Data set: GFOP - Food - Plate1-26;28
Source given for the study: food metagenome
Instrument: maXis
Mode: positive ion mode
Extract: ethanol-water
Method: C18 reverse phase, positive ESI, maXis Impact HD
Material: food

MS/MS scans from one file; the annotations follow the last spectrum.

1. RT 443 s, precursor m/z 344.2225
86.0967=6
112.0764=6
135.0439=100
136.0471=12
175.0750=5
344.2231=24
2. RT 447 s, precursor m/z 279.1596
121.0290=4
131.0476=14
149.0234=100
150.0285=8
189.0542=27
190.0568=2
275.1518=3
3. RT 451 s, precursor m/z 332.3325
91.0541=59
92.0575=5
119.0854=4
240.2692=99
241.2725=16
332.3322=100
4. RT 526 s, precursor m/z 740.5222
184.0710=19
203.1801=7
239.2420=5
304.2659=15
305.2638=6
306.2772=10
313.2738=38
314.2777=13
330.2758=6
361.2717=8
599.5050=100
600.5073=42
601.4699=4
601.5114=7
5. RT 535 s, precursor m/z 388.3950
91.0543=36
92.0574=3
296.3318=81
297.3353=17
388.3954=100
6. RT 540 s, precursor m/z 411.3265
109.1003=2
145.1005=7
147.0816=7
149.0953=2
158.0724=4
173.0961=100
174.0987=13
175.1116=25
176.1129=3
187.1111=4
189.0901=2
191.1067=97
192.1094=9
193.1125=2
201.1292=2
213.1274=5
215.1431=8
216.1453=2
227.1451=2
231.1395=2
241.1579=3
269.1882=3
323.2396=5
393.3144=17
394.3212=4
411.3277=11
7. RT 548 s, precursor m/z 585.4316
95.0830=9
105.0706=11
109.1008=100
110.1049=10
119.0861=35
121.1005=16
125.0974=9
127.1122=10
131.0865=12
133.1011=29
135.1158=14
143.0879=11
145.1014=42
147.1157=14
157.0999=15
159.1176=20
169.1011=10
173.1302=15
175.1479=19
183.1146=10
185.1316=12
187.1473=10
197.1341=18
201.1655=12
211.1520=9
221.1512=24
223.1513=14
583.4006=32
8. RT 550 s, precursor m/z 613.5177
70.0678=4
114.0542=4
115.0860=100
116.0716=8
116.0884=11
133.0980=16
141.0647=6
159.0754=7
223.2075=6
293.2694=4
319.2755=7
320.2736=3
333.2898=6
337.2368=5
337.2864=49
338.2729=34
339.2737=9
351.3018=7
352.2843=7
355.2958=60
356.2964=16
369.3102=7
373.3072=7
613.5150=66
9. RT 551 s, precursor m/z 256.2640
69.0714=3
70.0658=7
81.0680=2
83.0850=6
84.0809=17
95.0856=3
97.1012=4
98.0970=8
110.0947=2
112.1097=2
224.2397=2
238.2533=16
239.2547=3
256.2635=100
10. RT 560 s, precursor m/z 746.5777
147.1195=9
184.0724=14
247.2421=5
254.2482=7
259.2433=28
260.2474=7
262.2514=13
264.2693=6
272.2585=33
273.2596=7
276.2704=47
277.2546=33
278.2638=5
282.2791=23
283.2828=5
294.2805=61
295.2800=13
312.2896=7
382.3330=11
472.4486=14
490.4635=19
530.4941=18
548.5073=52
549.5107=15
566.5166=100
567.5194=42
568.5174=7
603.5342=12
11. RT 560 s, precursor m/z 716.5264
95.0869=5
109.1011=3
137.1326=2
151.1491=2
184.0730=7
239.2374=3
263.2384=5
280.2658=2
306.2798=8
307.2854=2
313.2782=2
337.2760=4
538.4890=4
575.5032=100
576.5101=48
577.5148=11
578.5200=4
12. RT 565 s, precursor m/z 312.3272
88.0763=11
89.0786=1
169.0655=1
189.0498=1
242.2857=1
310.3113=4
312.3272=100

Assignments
1 (344.2225): Ion formula C21H30NO3+; adduct and structure open.
2 (279.1596): C16H23O4+; most likely C16H22O4 as [M+H]+. No structure assigned.
Ranked candidates for C16H22O4 [M+H]+: Dibutyl phthalate, CCCCOC(=O)c1ccccc1C(=O)OCCCC, p=46%; Diisobutyl phthalate, CC(C)COC(=O)c1ccccc1C(=O)OCC(C)C, p=7%; Octyl hydrogen phthalate, CCCCCCCCOC(=O)c1ccccc1C(=O)O, p=3%; something else, p=44%
3 (332.3325): Benzyl-dimethyl-tetradecylammonium, CCCCCCCCCCCCCC[N+](C)(C)Cc1ccccc1 or a close isomer (C23H42N, [M]+).
Ranked candidates for C23H42N [M]+: Benzyl-dimethyl-tetradecylammonium, CCCCCCCCCCCCCC[N+](C)(C)Cc1ccccc1, p=97%; something else, p=3%
4 (740.5222): Ion formula C41H75NO8P+; adduct and structure open.
5 (388.3950): N-Benzyldimethylstearyl ammonium, CCCCCCCCCCCCCCCCCC[N+](C)(C)Cc1ccccc1 or a close isomer (C27H50N, [M]+). Class: Benzene and substituted derivatives.
Ranked candidates for C27H50N [M]+: N-Benzyldimethylstearyl ammonium, CCCCCCCCCCCCCCCCCC[N+](C)(C)Cc1ccccc1, p=96%; something else, p=4%
6 (411.3265): C28H43O2+; most likely C28H42O2 as [M+H]+. No structure assigned. Class: Steroids and steroid derivatives.
Ranked candidates: C=C(CCC(C)C1CCC2C3=C(CCC21C)C1(C)CCC(O)CC1=CC3=O)C(C)C as [M+H]+ (in silico), p=18%; Ergosterol peroxide, CC(C)C(C)C=CC(C)C1CCC2C1(C)CCC1C23C=CC2(CC(O)CCC12C)OO3 as [M+H-H2O]+, p=13%; something else, p=69%
7 (585.4316): [M+H]+ of C40H56O3. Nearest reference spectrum Antheraxanthin, C(C=CC=C(C)C=CC=C(C)C=CC1=C(C)CC(O)CC1(C)C)=C(C)C=CC=C(C)C=CC12OC1(C)CC(O)CC2(C)C; the fit is partial, so an isomer is as likely.
8 (613.5177): C35H69N2O6+; most likely C35H68N2O6 as [M+H]+. No structure assigned.
Ranked candidates for C35H68N2O6 [M+H]+: CC(C)CCCCCCCCCC(O)CC(=O)OC(CCCCCCCCCC(C)C)CC(=O)NC(CCCN)C(=O)O (in silico), p=14%; something else, p=86%
9 (256.2640): C16H34NO+; most likely C16H33NO as [M+H]+. No structure assigned.
10 (746.5777): C41H80NO10+; most likely C41H79NO10 as [M+H]+. No structure assigned.
11 (716.5264): Ion formula C39H75NO8P+; adduct and structure open.
12 (312.3272): C20H42NO+; most likely C20H41NO as [M+H]+. No structure assigned.
Ranked candidates for C20H41NO [M+H]+: N-hexadecylbutanamide, CCCCCCCCCCCCCCCCNC(=O)CCC, p=15%; N-hexadecyl-2-methylpropanamide, CCCCCCCCCCCCCCCCNC(=O)C(C)C, p=6%; 4-hexadecylmorpholine, CCCCCCCCCCCCCCCCN1CCOCC1, p=4%; something else, p=75%
